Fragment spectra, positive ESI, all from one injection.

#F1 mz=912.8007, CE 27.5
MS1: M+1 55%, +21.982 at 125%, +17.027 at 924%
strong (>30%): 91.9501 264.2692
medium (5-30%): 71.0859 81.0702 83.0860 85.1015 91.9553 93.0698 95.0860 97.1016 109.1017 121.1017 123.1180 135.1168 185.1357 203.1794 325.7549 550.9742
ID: Ion formula C58H106NO6+; adduct and structure open. Likely class: Glycerolipids. Estimated probability 0.96. Observed at 21.0 min.
Peaks:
  m/z 71.0859 C5H11+
  m/z 81.0702 C6H9+
  m/z 83.0860 C6H11+
  m/z 85.1015 C6H13+
  m/z 93.0698 C7H9+
  m/z 95.0860 C7H11+
  m/z 97.1016 C7H13+
  m/z 109.1017 C8H13+
  m/z 121.1017 C9H13+
  m/z 123.1180 C9H15+
  m/z 135.1168 C10H15+
  m/z 203.1794 C15H23+
  m/z 264.2692 C18H34N+

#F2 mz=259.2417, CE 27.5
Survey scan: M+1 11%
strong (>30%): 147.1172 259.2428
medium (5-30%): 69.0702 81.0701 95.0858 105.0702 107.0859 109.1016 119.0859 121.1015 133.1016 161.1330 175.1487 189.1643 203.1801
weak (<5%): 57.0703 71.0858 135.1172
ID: Ion formula C19H31+; adduct and structure open. Estimated probability 0.95. Observed at 21.3 min.
Peaks:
  m/z 57.0703 C4H9+
  m/z 69.0702 C5H9+
  m/z 71.0858 C5H11+
  m/z 81.0701 C6H9+
  m/z 95.0858 C7H11+
  m/z 105.0702 C8H9+
  m/z 107.0859 C8H11+
  m/z 109.1016 C8H13+
  m/z 119.0859 C9H11+
  m/z 121.1015 C9H13+
  m/z 133.1016 C10H13+
  m/z 135.1172 C10H15+
  m/z 147.1172 C11H15+
  m/z 161.1330 C12H17+ (C7H14 lost)
  m/z 175.1487 C13H19+ (C6H12 lost)
  m/z 189.1643 C14H21+ (C5H10 lost)
  m/z 203.1801 C15H23+ (C4H8 lost)
  m/z 259.2428 C19H31+ precursor

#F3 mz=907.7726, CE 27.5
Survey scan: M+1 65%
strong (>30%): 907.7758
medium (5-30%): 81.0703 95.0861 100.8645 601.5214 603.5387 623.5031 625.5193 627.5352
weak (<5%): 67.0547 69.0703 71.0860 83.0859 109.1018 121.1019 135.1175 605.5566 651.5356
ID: Ion formula probably C57H104NaO6+. Observed at 21.3 min.
Peaks:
  m/z 67.0547 C5H7+
  m/z 69.0703 C5H9+
  m/z 71.0860 C5H11+
  m/z 81.0703 C6H9+
  m/z 83.0859 C6H11+
  m/z 95.0861 C7H11+
  m/z 109.1018 C8H13+
  m/z 121.1019 C9H13+
  m/z 135.1175 C10H15+
  m/z 605.5566 C39H73O4+
  m/z 623.5031 C39H68NaO4+
  m/z 651.5356 C41H72NaO4+
  m/z 907.7758 C57H104NaO6+ precursor

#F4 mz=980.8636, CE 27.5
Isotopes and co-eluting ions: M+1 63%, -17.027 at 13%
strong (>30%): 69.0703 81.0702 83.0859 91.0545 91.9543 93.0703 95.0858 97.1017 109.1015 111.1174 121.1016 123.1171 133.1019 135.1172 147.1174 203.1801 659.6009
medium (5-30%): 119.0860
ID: Ion formula probably C63H114NO6+. Observed at 21.4 min.
Peaks:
  m/z 69.0703 C5H9+
  m/z 81.0702 C6H9+
  m/z 83.0859 C6H11+
  m/z 91.0545 C7H7+
  m/z 93.0703 C7H9+
  m/z 95.0858 C7H11+
  m/z 97.1017 C7H13+
  m/z 109.1015 C8H13+
  m/z 111.1174 C8H15+
  m/z 119.0860 C9H11+
  m/z 121.1016 C9H13+
  m/z 123.1171 C9H15+
  m/z 133.1019 C10H13+
  m/z 135.1172 C10H15+
  m/z 147.1174 C11H15+
  m/z 203.1801 C15H23+
  m/z 659.6009 C43H79O4+

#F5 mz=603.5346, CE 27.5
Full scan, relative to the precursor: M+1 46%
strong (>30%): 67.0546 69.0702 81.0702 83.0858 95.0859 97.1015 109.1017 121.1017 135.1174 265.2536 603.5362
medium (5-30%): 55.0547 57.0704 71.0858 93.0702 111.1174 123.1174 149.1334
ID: Ion formula C39H71O4+; adduct and structure open. Likely class: Glycerolipids. Estimated probability 1.00. Observed at 21.1 min.
Peaks:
  m/z 55.0547 C4H7+
  m/z 57.0704 C4H9+
  m/z 67.0546 C5H7+
  m/z 69.0702 C5H9+
  m/z 71.0858 C5H11+
  m/z 81.0702 C6H9+
  m/z 83.0858 C6H11+
  m/z 93.0702 C7H9+
  m/z 95.0859 C7H11+
  m/z 97.1015 C7H13+
  m/z 109.1017 C8H13+
  m/z 111.1174 C8H15+
  m/z 121.1017 C9H13+
  m/z 123.1174 C9H15+
  m/z 135.1174 C10H15+
  m/z 149.1334 C11H17+
  m/z 265.2536 C18H33O+
  m/z 603.5362 C39H71O4+ precursor

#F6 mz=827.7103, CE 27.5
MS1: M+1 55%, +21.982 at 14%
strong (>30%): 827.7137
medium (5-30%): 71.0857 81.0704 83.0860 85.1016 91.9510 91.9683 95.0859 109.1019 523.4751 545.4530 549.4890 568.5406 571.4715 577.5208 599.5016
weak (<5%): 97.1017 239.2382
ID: Ion C51H96NaO6+, likely [M+Na]+ of C51H96O6; structure open. Likely class: Glycerolipids. Estimated probability 0.91. Observed at 20.7 min.
Peaks:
  m/z 71.0857 C5H11+
  m/z 81.0704 C6H9+
  m/z 83.0860 C6H11+
  m/z 85.1016 C6H13+
  m/z 95.0859 C7H11+
  m/z 97.1017 C7H13+
  m/z 109.1019 C8H13+
  m/z 239.2382 C16H31O+
  m/z 545.4530 C33H62NaO4+
  m/z 571.4715 C35H64NaO4+
  m/z 599.5016 C37H68NaO4+
  m/z 827.7137 C51H96NaO6+ precursor

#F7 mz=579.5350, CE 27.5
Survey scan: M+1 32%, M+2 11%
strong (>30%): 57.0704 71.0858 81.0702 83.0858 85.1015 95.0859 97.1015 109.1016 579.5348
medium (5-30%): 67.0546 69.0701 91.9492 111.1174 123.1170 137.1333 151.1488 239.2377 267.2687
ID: Ion formula C37H71O4+; adduct and structure open. Likely class: Glycerolipids. Estimated probability 1.00. Observed at 21.5 min.
Peaks:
  m/z 57.0704 C4H9+
  m/z 67.0546 C5H7+
  m/z 69.0701 C5H9+
  m/z 71.0858 C5H11+
  m/z 81.0702 C6H9+
  m/z 83.0858 C6H11+
  m/z 85.1015 C6H13+
  m/z 95.0859 C7H11+
  m/z 97.1015 C7H13+
  m/z 109.1016 C8H13+
  m/z 111.1174 C8H15+
  m/z 123.1170 C9H15+
  m/z 137.1333 C10H17+
  m/z 151.1488 C11H19+
  m/z 239.2377 C16H31O+
  m/z 267.2687 C18H35O+
  m/z 579.5348 C37H71O4+ precursor

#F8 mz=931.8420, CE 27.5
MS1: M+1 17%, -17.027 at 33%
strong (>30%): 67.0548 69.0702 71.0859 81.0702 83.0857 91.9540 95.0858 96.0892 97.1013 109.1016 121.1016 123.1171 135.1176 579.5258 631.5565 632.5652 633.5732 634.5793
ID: Ion formula C58H111N2O6+; adduct and structure open. This ion alone may not settle the call. Estimated probability 0.98. Observed at 21.2 min.
Peaks:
  m/z 67.0548 C5H7+
  m/z 69.0702 C5H9+
  m/z 71.0859 C5H11+
  m/z 81.0702 C6H9+
  m/z 83.0857 C6H11+
  m/z 95.0858 C7H11+
  m/z 97.1013 C7H13+
  m/z 109.1016 C8H13+
  m/z 121.1016 C9H13+
  m/z 123.1171 C9H15+
  m/z 135.1176 C10H15+
  m/z 632.5652 C40H74NO4+
  m/z 634.5793 C40H76NO4+

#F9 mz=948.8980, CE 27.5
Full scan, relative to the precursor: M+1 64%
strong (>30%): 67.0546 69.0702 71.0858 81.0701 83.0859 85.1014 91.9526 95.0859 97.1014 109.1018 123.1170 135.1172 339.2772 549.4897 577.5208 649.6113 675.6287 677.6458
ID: Ion formula C60H118NO6+; adduct and structure open. Likely class: Glycerolipids. Estimated probability 0.98. Observed at 22.2 min.
Peaks:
  m/z 67.0546 C5H7+
  m/z 69.0702 C5H9+
  m/z 71.0858 C5H11+
  m/z 81.0701 C6H9+
  m/z 83.0859 C6H11+
  m/z 85.1014 C6H13+
  m/z 95.0859 C7H11+
  m/z 97.1014 C7H13+
  m/z 109.1018 C8H13+
  m/z 123.1170 C9H15+
  m/z 135.1172 C10H15+
  m/z 549.4897 C35H65O4+
  m/z 577.5208 C37H69O4+
  m/z 649.6113 C42H81O4+
  m/z 675.6287 C44H83O4+
  m/z 677.6458 C44H85O4+

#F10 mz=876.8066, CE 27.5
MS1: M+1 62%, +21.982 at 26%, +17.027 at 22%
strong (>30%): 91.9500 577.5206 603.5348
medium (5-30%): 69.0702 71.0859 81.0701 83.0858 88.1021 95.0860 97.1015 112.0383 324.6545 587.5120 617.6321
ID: Ion C55H106NO6+, likely [M+NH4]+ of C55H102O6; structure open. Likely class: Glycerolipids. Estimated probability 0.91. Observed at 22.5 min.
Peaks:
  m/z 69.0702 C5H9+
  m/z 71.0859 C5H11+
  m/z 81.0701 C6H9+
  m/z 83.0858 C6H11+
  m/z 95.0860 C7H11+
  m/z 97.1015 C7H13+
  m/z 577.5206 C37H69O4+
  m/z 603.5348 C39H71O4+

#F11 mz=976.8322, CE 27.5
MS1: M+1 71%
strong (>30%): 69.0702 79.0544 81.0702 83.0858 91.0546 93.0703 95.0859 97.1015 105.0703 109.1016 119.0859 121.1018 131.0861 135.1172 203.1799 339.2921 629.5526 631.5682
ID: [M+NH4]+ of TG 60:8, C63H106O6 (rule-based lipid annotation). Observed at 20.9 min.
Peaks:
  m/z 69.0702 C5H9+
  m/z 79.0544 C6H7+
  m/z 81.0702 C6H9+
  m/z 83.0858 C6H11+
  m/z 91.0546 C7H7+
  m/z 93.0703 C7H9+
  m/z 95.0859 C7H11+
  m/z 97.1015 C7H13+
  m/z 105.0703 C8H9+
  m/z 109.1016 C8H13+
  m/z 119.0859 C9H11+
  m/z 121.1018 C9H13+
  m/z 131.0861 C10H11+
  m/z 135.1172 C10H15+
  m/z 203.1799 C15H23+
  m/z 339.2921 C21H39O3+
  m/z 629.5526 C41H73O4+
  m/z 631.5682 C41H75O4+

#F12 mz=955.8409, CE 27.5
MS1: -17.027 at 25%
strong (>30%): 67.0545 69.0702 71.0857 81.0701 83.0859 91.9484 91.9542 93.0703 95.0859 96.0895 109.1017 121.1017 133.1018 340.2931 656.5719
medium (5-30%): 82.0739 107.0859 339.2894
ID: Ion formula C60H111N2O6+; adduct and structure open. This ion alone may not settle the call. Estimated probability 0.97. Observed at 21.0 min.
Peaks:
  m/z 67.0545 C5H7+
  m/z 69.0702 C5H9+
  m/z 71.0857 C5H11+
  m/z 81.0701 C6H9+
  m/z 83.0859 C6H11+
  m/z 93.0703 C7H9+
  m/z 95.0859 C7H11+
  m/z 107.0859 C8H11+
  m/z 109.1017 C8H13+
  m/z 121.1017 C9H13+
  m/z 133.1018 C10H13+
  m/z 339.2894 C21H39O3+

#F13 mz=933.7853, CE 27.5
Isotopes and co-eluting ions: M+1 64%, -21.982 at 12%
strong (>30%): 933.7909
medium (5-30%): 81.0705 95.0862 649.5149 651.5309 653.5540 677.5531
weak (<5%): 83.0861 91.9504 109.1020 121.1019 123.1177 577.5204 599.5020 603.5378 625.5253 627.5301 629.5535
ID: Ion C59H106NaO6+, likely [M+Na]+ of C59H106O6; structure open. Likely class: Glycerolipids. Estimated probability 0.96. Observed at 21.3 min.
Peaks:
  m/z 81.0705 C6H9+
  m/z 83.0861 C6H11+
  m/z 95.0862 C7H11+
  m/z 109.1020 C8H13+
  m/z 121.1019 C9H13+
  m/z 123.1177 C9H15+
  m/z 625.5253 C41H69O4+
  m/z 627.5301 C39H72NaO4+
  m/z 649.5149 C41H70NaO4+
  m/z 651.5309 C41H72NaO4+
  m/z 677.5531 C43H74NaO4+
  m/z 933.7909 C59H106NaO6+ precursor

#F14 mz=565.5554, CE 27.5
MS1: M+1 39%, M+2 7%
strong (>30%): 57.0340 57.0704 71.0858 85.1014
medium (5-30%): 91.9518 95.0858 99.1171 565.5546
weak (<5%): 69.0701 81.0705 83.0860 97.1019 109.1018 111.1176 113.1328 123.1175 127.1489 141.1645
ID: The ion is best explained as C37H73O3+. Observed at 21.7 min.
Peaks:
  m/z 57.0340 C3H5O+
  m/z 57.0704 C4H9+
  m/z 69.0701 C5H9+
  m/z 71.0858 C5H11+
  m/z 85.1014 C6H13+
  m/z 95.0858 C7H11+
  m/z 99.1171 C7H15+
  m/z 113.1328 C8H17+
  m/z 565.5546 C37H73O3+ precursor

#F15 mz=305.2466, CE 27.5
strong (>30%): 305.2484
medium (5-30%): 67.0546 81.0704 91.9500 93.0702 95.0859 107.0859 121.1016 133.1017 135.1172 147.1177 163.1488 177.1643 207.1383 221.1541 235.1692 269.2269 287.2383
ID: Ion formula C20H33O2+; adduct and structure open. Likely class: Fatty Acyls. Estimated probability 1.00. Observed at 21.5 min.
Peaks:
  m/z 67.0546 C5H7+
  m/z 81.0704 C6H9+
  m/z 93.0702 C7H9+
  m/z 95.0859 C7H11+
  m/z 107.0859 C8H11+
  m/z 121.1016 C9H13+
  m/z 133.1017 C10H13+
  m/z 135.1172 C10H15+
  m/z 147.1177 C11H15+
  m/z 163.1488 C12H19+
  m/z 177.1643 C13H21+
  m/z 207.1383 C13H19O2+ (C7H14 lost)
  m/z 221.1541 C14H21O2+ (C6H12 lost)
  m/z 235.1692 C15H23O2+ (C5H10 lost)
  m/z 269.2269 C20H29+ (2 H2O lost)
  m/z 287.2383 C20H31O+ (H2O lost)
  m/z 305.2484 C20H33O2+ precursor

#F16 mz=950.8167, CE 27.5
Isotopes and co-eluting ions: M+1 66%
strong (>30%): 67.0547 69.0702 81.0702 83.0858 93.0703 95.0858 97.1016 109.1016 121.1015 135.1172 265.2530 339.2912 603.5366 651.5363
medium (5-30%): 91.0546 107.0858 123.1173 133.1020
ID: [M+NH4]+ of TG 58:7, C61H104O6 (rule-based lipid annotation). Observed at 20.8 min.
Peaks:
  m/z 67.0547 C5H7+
  m/z 69.0702 C5H9+
  m/z 81.0702 C6H9+
  m/z 83.0858 C6H11+
  m/z 91.0546 C7H7+
  m/z 93.0703 C7H9+
  m/z 95.0858 C7H11+
  m/z 97.1016 C7H13+
  m/z 107.0858 C8H11+
  m/z 109.1016 C8H13+
  m/z 121.1015 C9H13+
  m/z 123.1173 C9H15+
  m/z 133.1020 C10H13+
  m/z 135.1172 C10H15+
  m/z 265.2530 C18H33O+
  m/z 339.2912 C21H39O3+
  m/z 603.5366 C39H71O4+
  m/z 651.5363 C43H71O4+

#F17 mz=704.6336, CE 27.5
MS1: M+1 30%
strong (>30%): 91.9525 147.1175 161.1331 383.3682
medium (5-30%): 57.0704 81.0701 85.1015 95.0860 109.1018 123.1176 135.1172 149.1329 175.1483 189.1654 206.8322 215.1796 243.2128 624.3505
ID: Ion C48H82NO2+, likely [M+NH4]+ of C48H78O2; structure open. Likely class: Steroids and steroid derivatives. Estimated probability 0.95. Observed at 21.5 min.
Chance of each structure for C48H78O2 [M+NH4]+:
  0.50 CCCCCC=CCC=CCC=CCCCCCCC(=O)OC1CCC2(C)C(=CCC3C2CCC2(C)C(C(C)C=CC(C)C(C)C)CCC32)C1
  0.06 CCC=CCC=CCC=CCC=CCCCCCC(=O)OC1CCC2(C)C(=CCC3C2CCC2(C)C(C(C)CCC(CC)C(C)C)CCC32)C1
  0.44 something else
Peaks:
  m/z 57.0704 C4H9+
  m/z 81.0701 C6H9+
  m/z 85.1015 C6H13+
  m/z 95.0860 C7H11+
  m/z 109.1018 C8H13+
  m/z 123.1176 C9H15+
  m/z 135.1172 C10H15+
  m/z 147.1175 C11H15+
  m/z 149.1329 C11H17+
  m/z 161.1331 C12H17+
  m/z 175.1483 C13H19+
  m/z 189.1654 C14H21+
  m/z 215.1796 C16H23+
  m/z 243.2128 C18H27+
  m/z 383.3682 C28H47+

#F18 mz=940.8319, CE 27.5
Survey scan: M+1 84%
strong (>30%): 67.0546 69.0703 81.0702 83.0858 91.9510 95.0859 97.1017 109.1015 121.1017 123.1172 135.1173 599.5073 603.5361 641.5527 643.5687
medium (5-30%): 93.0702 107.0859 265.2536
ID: triacylglycerol; TG 57:5; C60H106O6; [M+NH4]+. Observed at 21.0 min.
Peaks:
  m/z 67.0546 C5H7+
  m/z 69.0703 C5H9+
  m/z 81.0702 C6H9+
  m/z 83.0858 C6H11+
  m/z 93.0702 C7H9+
  m/z 95.0859 C7H11+
  m/z 97.1017 C7H13+
  m/z 107.0859 C8H11+
  m/z 109.1015 C8H13+
  m/z 121.1017 C9H13+
  m/z 123.1172 C9H15+
  m/z 135.1173 C10H15+
  m/z 265.2536 C18H33O+
  m/z 599.5073 C39H67O4+
  m/z 603.5361 C39H71O4+
  m/z 641.5527 C42H73O4+
  m/z 643.5687 C42H75O4+

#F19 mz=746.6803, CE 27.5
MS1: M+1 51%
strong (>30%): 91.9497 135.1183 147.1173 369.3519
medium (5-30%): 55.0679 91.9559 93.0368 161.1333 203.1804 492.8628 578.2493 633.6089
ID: [M+NH4]+ of CE 24:4, C51H84O2 (rule-based lipid annotation). Observed at 22.0 min.
Peaks:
  m/z 135.1183 C10H15+
  m/z 147.1173 C11H15+
  m/z 161.1333 C12H17+
  m/z 203.1804 C15H23+
  m/z 369.3519 C27H45+

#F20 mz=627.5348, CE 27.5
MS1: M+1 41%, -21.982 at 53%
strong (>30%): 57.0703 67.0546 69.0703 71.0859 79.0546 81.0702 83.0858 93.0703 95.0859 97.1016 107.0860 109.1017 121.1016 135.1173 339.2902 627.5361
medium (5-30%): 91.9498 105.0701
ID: Ion C41H71O4+, likely [M+H-H2O]+ of C41H72O5; structure open. Likely class: Glycerolipids. Estimated probability 0.96. Observed at 21.0 min.
Peaks:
  m/z 57.0703 C4H9+
  m/z 67.0546 C5H7+
  m/z 69.0703 C5H9+
  m/z 71.0859 C5H11+
  m/z 79.0546 C6H7+
  m/z 81.0702 C6H9+
  m/z 83.0858 C6H11+
  m/z 93.0703 C7H9+
  m/z 95.0859 C7H11+
  m/z 97.1016 C7H13+
  m/z 105.0701 C8H9+
  m/z 107.0860 C8H11+
  m/z 109.1017 C8H13+
  m/z 121.1016 C9H13+
  m/z 135.1173 C10H15+
  m/z 339.2902 C21H39O3+
  m/z 627.5361 C41H71O4+ precursor

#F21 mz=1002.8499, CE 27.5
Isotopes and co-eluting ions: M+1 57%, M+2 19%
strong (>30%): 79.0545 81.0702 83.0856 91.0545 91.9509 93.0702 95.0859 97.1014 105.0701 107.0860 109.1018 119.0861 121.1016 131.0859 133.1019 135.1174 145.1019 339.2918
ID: Ion C65H112NO6+, likely [M+NH4]+ of C65H108O6; structure open. Likely class: Glycerolipids. Estimated probability 0.97. Observed at 20.8 min.
Peaks:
  m/z 79.0545 C6H7+
  m/z 81.0702 C6H9+
  m/z 83.0856 C6H11+
  m/z 91.0545 C7H7+
  m/z 93.0702 C7H9+
  m/z 95.0859 C7H11+
  m/z 97.1014 C7H13+
  m/z 105.0701 C8H9+
  m/z 107.0860 C8H11+
  m/z 109.1018 C8H13+
  m/z 119.0861 C9H11+
  m/z 121.1016 C9H13+
  m/z 131.0859 C10H11+
  m/z 133.1019 C10H13+
  m/z 135.1174 C10H15+
  m/z 145.1019 C11H13+
  m/z 339.2918 C21H39O3+

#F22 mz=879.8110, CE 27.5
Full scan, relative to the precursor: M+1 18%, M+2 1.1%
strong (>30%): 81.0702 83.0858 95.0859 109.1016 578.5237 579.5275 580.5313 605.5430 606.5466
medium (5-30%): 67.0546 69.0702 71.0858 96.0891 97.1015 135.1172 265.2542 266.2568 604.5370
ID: Ion formula C54H107N2O6+; adduct and structure open. This ion alone may not settle the call. Estimated probability 0.94. Observed at 21.2 min.
Peaks:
  m/z 67.0546 C5H7+
  m/z 69.0702 C5H9+
  m/z 71.0858 C5H11+
  m/z 81.0702 C6H9+
  m/z 83.0858 C6H11+
  m/z 95.0859 C7H11+
  m/z 97.1015 C7H13+
  m/z 109.1016 C8H13+
  m/z 135.1172 C10H15+
  m/z 265.2542 C18H33O+
  m/z 580.5313 C36H70NO4+
  m/z 606.5466 C38H72NO4+

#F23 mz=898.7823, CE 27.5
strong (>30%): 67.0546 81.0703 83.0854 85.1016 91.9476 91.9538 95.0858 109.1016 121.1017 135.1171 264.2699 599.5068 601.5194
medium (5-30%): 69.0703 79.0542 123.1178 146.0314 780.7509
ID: Ion formula C57H104NO6+; adduct and structure open. Likely class: Glycerolipids. Estimated probability 0.99. Observed at 21.1 min.
Peaks:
  m/z 67.0546 C5H7+
  m/z 69.0703 C5H9+
  m/z 79.0542 C6H7+
  m/z 81.0703 C6H9+
  m/z 83.0854 C6H11+
  m/z 85.1016 C6H13+
  m/z 95.0858 C7H11+
  m/z 109.1016 C8H13+
  m/z 121.1017 C9H13+
  m/z 123.1178 C9H15+
  m/z 135.1171 C10H15+
  m/z 264.2699 C18H34N+
  m/z 599.5068 C39H67O4+
  m/z 601.5194 C39H69O4+
  m/z 780.7509 C49H98NO5+

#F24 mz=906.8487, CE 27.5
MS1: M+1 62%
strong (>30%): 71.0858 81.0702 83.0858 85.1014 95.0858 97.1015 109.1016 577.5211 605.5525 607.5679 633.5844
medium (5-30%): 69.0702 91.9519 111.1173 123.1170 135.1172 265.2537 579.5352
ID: Lipid: TG 54:1 (C57H108O6, [M+NH4]+). Observed at 21.7 min.
Peaks:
  m/z 69.0702 C5H9+
  m/z 71.0858 C5H11+
  m/z 81.0702 C6H9+
  m/z 83.0858 C6H11+
  m/z 85.1014 C6H13+
  m/z 95.0858 C7H11+
  m/z 97.1015 C7H13+
  m/z 109.1016 C8H13+
  m/z 111.1173 C8H15+
  m/z 123.1170 C9H15+
  m/z 135.1172 C10H15+
  m/z 265.2537 C18H33O+
  m/z 577.5211 C37H69O4+
  m/z 579.5352 C37H71O4+
  m/z 605.5525 C39H73O4+
  m/z 607.5679 C39H75O4+
  m/z 633.5844 C41H77O4+

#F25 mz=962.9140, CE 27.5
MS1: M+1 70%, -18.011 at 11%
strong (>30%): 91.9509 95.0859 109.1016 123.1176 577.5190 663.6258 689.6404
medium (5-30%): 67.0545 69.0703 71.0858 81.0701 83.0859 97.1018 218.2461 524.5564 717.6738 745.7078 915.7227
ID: Lipid: TG 58:1 (C61H116O6, [M+NH4]+). Observed at 22.4 min.
Peaks:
  m/z 67.0545 C5H7+
  m/z 69.0703 C5H9+
  m/z 71.0858 C5H11+
  m/z 81.0701 C6H9+
  m/z 83.0859 C6H11+
  m/z 95.0859 C7H11+
  m/z 97.1018 C7H13+
  m/z 109.1016 C8H13+
  m/z 123.1176 C9H15+
  m/z 577.5190 C37H69O4+
  m/z 663.6258 C43H83O4+
  m/z 717.6738 C47H89O4+
  m/z 745.7078 C49H93O4+

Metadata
Acquired on: Thermo Q Exactive Orbitrap
Study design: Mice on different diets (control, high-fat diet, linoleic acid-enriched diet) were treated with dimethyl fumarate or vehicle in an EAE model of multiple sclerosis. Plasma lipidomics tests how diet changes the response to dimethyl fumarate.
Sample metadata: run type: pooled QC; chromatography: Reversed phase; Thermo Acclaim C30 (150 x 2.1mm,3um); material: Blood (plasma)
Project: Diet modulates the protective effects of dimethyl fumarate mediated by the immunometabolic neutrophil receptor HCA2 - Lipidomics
